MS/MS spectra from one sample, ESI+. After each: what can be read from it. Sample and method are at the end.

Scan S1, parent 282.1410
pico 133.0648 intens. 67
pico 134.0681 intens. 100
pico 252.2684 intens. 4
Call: No confident match or formula. RT 4.8 min.

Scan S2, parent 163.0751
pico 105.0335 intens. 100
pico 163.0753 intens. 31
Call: Composition C10H11O2+; not identified further. (p = 1.00). RT 3.4 min.
Peak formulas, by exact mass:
  163.0753: C10H11O2+ (precursor)
  105.0335: C7H5O+

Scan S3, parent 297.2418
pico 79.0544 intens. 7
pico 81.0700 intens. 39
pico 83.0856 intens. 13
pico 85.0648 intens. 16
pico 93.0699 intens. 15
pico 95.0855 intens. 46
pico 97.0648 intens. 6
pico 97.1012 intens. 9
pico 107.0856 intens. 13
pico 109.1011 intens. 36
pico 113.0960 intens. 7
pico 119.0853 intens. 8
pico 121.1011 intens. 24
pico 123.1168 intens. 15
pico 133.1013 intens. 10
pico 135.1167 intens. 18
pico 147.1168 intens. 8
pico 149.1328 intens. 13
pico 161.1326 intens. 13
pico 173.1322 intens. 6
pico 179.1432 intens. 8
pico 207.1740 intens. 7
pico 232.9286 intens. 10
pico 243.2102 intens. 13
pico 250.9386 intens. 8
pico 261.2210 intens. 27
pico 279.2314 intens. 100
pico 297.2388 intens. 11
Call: Composition C18H33O3+; not identified further. (p = 1.00). RT 4.5 min.
Peak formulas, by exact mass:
  297.2388: C18H33O3+ (precursor)
  279.2314: C18H31O2+
  261.2210: C18H29O+
  243.2102: C18H27+
  207.1740: C14H23O+
  179.1432: C12H19O+
  161.1326: C12H17+
  149.1328: C11H17+
  147.1168: C11H15+
  135.1167: C10H15+
  133.1013: C10H13+
  123.1168: C9H15+
  121.1011: C9H13+
  119.0853: C9H11+
  113.0960: C7H13O+
  109.1011: C8H13+
  107.0856: C8H11+
  97.1012: C7H13+
  97.0648: C6H9O+
  95.0855: C7H11+
  93.0699: C7H9+
  85.0648: C5H9O+
  83.0856: C6H11+
  81.0700: C6H9+
  79.0544: C6H7+

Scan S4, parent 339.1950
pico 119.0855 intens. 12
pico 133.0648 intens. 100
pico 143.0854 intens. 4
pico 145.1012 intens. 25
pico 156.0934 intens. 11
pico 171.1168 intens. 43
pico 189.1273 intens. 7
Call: Composition C22H27O3+; not identified further. Class: Benzene and substituted derivatives. (p = 1.00). RT 4.6 min.
Peak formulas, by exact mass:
  189.1273: C13H17O+
  171.1168: C13H15+
  156.0934: C12H12+•
  145.1012: C11H13+
  133.0648: C9H9O+
  119.0855: C9H11+

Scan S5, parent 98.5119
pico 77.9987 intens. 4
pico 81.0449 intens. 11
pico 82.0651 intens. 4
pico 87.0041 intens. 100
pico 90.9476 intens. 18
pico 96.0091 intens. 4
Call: No annotation. RT 4.2 min.

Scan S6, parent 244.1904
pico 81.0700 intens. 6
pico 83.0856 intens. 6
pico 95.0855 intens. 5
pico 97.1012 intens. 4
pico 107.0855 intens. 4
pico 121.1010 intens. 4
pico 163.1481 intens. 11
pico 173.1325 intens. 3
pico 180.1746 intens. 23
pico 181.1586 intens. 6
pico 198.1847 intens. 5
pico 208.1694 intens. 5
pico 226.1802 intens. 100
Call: Ion C13H26NO3+, likely [M+H]+ of C13H25NO3; structure open. Class: Fatty Acyls. (p = 0.99). RT 3.4 min.
Possible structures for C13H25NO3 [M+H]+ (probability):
  13-amino-13-oxotridecanoic acid, NC(=O)CCCCCCCCCCCC(=O)O (in silico) (0.21)
  not listed (0.79)
Peak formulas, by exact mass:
  226.1802: C13H24NO2+
  208.1694: C13H22NO+
  198.1847: C12H24NO+
  181.1586: C12H21O+
  180.1746: C12H22N+
  163.1481: C12H19+
  107.0855: C8H11+
  97.1012: C7H13+
  95.0855: C7H11+
  83.0856: C6H11+
  81.0700: C6H9+

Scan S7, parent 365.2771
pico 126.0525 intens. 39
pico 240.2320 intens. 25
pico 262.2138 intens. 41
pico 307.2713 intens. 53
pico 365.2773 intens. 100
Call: [M+Na]+ of C19H38N2O3: Lauramidopropyl betaine, CCCCCCCCCCCC(=O)NCCC[N+](C)(C)CC(=O)[O-], or an isomer much like it. Class: Carboxylic acids and derivatives. (p = 0.94). RT 3.9 min.
Possible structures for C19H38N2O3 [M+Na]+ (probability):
  Lauramidopropyl betaine, CCCCCCCCCCCC(=O)NCCC[N+](C)(C)CC(=O)[O-] (0.94)
  not listed (0.06)
Peak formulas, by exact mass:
  365.2773: C19H38N2NaO3+ (precursor)
  307.2713: C17H36N2NaO+
  262.2138: C15H29NNaO+
  240.2320: C15H30NO+
  126.0525: C4H9NNaO2+

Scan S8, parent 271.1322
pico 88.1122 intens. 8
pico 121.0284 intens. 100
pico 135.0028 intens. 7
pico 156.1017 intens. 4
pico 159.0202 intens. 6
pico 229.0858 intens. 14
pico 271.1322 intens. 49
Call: Ion C17H19O3+, likely [M+H]+ of C17H18O3; structure open. Class: Benzene and substituted derivatives. (p = 0.98). RT 3.8 min.
Peak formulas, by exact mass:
  271.1322: C17H19O3+ (precursor)
  229.0858: C14H13O3+
  121.0284: C7H5O2+

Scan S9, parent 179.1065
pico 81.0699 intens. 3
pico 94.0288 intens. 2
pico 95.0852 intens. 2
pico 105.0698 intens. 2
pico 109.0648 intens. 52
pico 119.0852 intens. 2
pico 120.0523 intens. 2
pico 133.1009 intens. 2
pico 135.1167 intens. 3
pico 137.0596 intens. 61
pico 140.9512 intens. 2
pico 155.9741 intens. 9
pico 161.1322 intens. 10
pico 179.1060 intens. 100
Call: Ion C11H15O2+, likely [M+H]+ of C11H14O2; structure open. (p = 0.96). RT 3.7 min.
Peak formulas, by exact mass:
  179.1060: C11H15O2+ (precursor)
  137.0596: C8H9O2+
  135.1167: C10H15+
  109.0648: C7H9O+
  105.0698: C8H9+
  81.0699: C6H9+

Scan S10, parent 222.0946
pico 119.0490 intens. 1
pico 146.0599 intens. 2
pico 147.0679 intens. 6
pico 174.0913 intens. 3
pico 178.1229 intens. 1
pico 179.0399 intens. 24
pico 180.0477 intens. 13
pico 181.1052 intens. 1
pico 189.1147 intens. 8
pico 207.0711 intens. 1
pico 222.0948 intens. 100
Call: Ion C12H16NOS+, likely [M+H]+ of C12H15NOS; structure open. (p = 0.98). RT 3.7 min.
Peak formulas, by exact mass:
  222.0948: C12H16NOS+ (precursor)
  189.1147: C12H15NO+•
  180.0477: C9H10NOS+
  179.0399: C9H9NOS+•
  178.1229: C11H16NO+
  174.0913: C11H12NO+
  147.0679: C9H9NO+•
  146.0599: C9H8NO+
  119.0490: C8H7O+

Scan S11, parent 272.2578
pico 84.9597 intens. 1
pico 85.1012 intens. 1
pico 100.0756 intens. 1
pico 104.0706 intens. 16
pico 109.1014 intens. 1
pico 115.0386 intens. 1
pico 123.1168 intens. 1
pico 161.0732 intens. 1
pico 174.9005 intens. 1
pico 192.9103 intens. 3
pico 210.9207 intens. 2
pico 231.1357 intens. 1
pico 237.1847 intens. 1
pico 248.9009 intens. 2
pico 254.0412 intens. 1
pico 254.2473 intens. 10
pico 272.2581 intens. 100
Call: Composition C16H34NO2+; not identified further. (p = 1.00). RT 4.1 min.
Peak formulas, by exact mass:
  272.2581: C16H34NO2+ (precursor)
  254.2473: C16H32NO+
  123.1168: C9H15+
  104.0706: C4H10NO2+
  100.0756: C5H10NO+
  85.1012: C6H13+

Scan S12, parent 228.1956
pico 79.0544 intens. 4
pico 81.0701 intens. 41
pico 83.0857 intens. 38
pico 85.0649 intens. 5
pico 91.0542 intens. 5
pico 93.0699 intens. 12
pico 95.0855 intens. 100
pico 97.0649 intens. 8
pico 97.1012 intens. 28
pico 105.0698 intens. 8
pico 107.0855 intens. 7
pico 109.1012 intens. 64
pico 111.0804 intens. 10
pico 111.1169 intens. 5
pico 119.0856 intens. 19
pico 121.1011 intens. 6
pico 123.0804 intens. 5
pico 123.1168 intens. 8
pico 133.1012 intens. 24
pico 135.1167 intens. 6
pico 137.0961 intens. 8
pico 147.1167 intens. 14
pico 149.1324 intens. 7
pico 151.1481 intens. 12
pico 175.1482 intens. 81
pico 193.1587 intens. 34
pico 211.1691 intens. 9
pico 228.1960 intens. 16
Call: Composition C13H26NO2+; not identified further. (p = 1.00). RT 3.8 min.
Peak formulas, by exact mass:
  228.1960: C13H26NO2+ (precursor)
  211.1691: C13H23O2+
  193.1587: C13H21O+
  175.1482: C13H19+
  151.1481: C11H19+
  149.1324: C11H17+
  147.1167: C11H15+
  135.1167: C10H15+
  133.1012: C10H13+
  123.1168: C9H15+
  123.0804: C8H11O+
  121.1011: C9H13+
  119.0856: C9H11+
  111.1169: C8H15+
  111.0804: C7H11O+
  109.1012: C8H13+
  107.0855: C8H11+
  105.0698: C8H9+
  97.1012: C7H13+
  97.0649: C6H9O+
  95.0855: C7H11+
  93.0699: C7H9+
  91.0542: C7H7+
  85.0649: C5H9O+
  83.0857: C6H11+
  81.0701: C6H9+
  79.0544: C6H7+

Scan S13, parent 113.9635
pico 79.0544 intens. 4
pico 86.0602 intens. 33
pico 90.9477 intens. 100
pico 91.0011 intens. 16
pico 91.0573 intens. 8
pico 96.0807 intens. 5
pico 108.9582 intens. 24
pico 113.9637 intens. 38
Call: No annotation. RT 4.4 min.

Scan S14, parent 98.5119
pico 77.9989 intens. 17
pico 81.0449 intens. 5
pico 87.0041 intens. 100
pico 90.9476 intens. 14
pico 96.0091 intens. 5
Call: No annotation. RT 4.3 min.

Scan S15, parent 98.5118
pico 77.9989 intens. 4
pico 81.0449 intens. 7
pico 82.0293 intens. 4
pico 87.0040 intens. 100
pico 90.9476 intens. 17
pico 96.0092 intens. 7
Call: Unknown. RT 4.1 min.

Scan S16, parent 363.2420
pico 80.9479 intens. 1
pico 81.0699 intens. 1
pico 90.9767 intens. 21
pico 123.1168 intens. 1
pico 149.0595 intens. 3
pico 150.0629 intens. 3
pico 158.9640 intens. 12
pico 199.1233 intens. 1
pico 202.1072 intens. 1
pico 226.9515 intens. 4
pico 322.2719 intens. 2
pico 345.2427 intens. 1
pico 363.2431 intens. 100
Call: Not annotated. RT 4.7 min.

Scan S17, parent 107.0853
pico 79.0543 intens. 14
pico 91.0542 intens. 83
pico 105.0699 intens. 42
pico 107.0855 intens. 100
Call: Composition C8H11+; not identified further. (p = 1.00). RT 4.5 min.
Possible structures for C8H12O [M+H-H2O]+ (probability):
  2,5-dimethylcyclohexa-2,4-dien-1-ol, CC1=CC=C(C)C(O)C1 (0.07)
  1,5-dimethylcyclohexa-2,4-dien-1-ol, CC1=CC=CC(C)(O)C1 (0.06)
  1,4-dimethylcyclohexa-2,4-dien-1-ol, CC1=CCC(C)(O)C=C1 (0.05)
  not listed (0.82)
Peak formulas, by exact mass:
  107.0855: C8H11+ (precursor)
  91.0542: C7H7+
  79.0543: C6H7+

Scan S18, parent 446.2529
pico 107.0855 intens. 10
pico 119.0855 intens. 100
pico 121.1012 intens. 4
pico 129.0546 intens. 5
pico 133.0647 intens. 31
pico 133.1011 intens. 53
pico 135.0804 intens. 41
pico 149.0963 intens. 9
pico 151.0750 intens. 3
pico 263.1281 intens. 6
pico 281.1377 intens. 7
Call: Ion C25H36NO6+, likely [M+NH4]+ of C25H32O6; structure open. (p = 0.96). RT 4.7 min.
Possible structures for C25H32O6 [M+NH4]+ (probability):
  Cc1ccc(C2OC3COC(c4ccc(C(C)C)cc4)OC3C(C(O)CO)O2)cc1C (0.19)
  Cc1ccc(C2OCC3OC(c4ccc(C(C)C)cc4)OC(C(O)CO)C3O2)cc1C (0.10)
  Cc1ccc(C2OC(C(O)CO)C3OC(c4ccc(C)c(C)c4)OC(C)C3O2)cc1C (0.05)
  not listed (0.66)
Peak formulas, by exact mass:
  281.1377: C15H21O5+
  263.1281: C15H19O4+
  149.0963: C10H13O+
  135.0804: C9H11O+
  133.1011: C10H13+
  133.0647: C9H9O+
  129.0546: C6H9O3+
  119.0855: C9H11+
  107.0855: C8H11+

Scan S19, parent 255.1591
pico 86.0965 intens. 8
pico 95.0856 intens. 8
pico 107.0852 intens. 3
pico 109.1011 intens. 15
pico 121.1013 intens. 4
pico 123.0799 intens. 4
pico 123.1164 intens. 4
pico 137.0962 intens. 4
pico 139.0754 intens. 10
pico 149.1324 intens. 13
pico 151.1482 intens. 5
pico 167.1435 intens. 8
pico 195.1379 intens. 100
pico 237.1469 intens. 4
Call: Composition C14H23O4+; not identified further. (p = 0.99). RT 3.9 min.
Peak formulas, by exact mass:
  195.1379: C12H19O2+
  167.1435: C11H19O+
  151.1482: C11H19+
  149.1324: C11H17+
  139.0754: C8H11O2+
  123.0799: C8H11O+
  109.1011: C8H13+
  95.0856: C7H11+

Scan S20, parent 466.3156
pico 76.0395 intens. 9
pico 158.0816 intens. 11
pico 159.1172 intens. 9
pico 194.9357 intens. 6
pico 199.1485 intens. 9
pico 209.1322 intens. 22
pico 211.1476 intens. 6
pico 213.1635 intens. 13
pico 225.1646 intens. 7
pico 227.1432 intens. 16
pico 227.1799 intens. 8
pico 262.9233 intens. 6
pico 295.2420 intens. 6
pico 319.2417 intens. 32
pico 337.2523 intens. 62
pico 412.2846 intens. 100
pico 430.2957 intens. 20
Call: glycocholic acid, C26H43NO6, [M+H]+, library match (level 2). SMILES CC(CCC(O)=NCC(=O)O)C1CCC2C3C(O)CC4CC(O)CCC4(C)C3CC(O)C12C. RT 3.6 min.
Peak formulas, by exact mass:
  430.2957: C26H40NO4+
  412.2846: C26H38NO3+
  337.2523: C24H33O+
  319.2417: C24H31+
  227.1799: C17H23+
  227.1432: C16H19O+
  225.1646: C17H21+
  213.1635: C16H21+
  211.1476: C16H19+
  209.1322: C16H17+
  199.1485: C15H19+
  159.1172: C12H15+
  158.0816: C7H12NO3+
  76.0395: C2H6NO2+

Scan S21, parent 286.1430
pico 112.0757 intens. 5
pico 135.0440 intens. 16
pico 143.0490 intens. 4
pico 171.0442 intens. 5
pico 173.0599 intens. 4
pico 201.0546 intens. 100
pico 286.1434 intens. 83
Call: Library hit: Piperine; C17H19NO3; [M+H]+; O=C(C=CC=Cc1ccc2c(c1)OCO2)N1CCCCC1. RT 4.3 min.
Peak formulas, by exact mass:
  286.1434: C17H20NO3+ (precursor)
  201.0546: C12H9O3+
  173.0599: C11H9O2+
  171.0442: C11H7O2+
  143.0490: C10H7O+
  135.0440: C8H7O2+
  112.0757: C6H10NO+

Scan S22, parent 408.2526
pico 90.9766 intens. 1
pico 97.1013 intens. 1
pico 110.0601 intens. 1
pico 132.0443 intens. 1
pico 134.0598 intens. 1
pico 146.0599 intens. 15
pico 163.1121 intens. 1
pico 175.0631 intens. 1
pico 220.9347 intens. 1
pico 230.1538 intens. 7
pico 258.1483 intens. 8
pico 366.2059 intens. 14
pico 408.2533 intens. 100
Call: Composition C26H34NO3+; not identified further. (p = 0.98). RT 4.9 min.
Peak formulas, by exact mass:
  408.2533: C26H34NO3+ (precursor)
  366.2059: C23H28NO3+
  258.1483: C16H20NO2+
  230.1538: C15H20NO+
  163.1121: C11H15O+
  146.0599: C9H8NO+
  134.0598: C8H8NO+
  132.0443: C8H6NO+
  110.0601: C6H8NO+
  97.1013: C7H13+

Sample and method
Species: Homo sapiens
MS platform: Q Exactive
Clinical group: no disease reported
Material: tooth powder
Extract: methanol-water (1:1)
Method: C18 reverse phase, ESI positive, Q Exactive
Study: phase2 1000 teeth
